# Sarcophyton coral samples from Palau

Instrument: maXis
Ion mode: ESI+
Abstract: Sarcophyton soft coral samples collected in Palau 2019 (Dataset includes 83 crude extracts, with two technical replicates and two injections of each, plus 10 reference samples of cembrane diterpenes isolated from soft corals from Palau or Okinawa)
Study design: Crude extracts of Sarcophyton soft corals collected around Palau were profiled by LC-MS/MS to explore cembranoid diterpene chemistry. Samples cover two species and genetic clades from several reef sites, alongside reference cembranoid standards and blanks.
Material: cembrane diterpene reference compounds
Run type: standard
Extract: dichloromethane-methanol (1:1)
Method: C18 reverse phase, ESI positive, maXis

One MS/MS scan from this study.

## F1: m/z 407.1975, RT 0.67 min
407.1986(999) [precursor]
405.1804(346)
389.1866(208) [C24H25N2O3+]
391.2029(100)
361.1916(98) [C23H25N2O2+]
349.1549(82) [C21H21N2O3+]
251.1112(74)
289.1293(72)
249.0937(61)
333.1595(57) [C21H21N2O2+]
387.1698(56)
219.0812(52) [C16H11O+]
347.1709(48)
265.1314(47) [C14H19NO4+•]
233.0984(44)
149.0704(42) [C8H9N2O+]
347.1350(42)
345.1574(39)
349.1921(38) [C22H25N2O2+]
149.0332(36)
351.1691(36) [C21H23N2O3+]
375.1726(35)

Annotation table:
F1 (407.1975): Formula C24H26N2O4 ([M+H]+), rings plus double bonds: 13. No structure assigned.
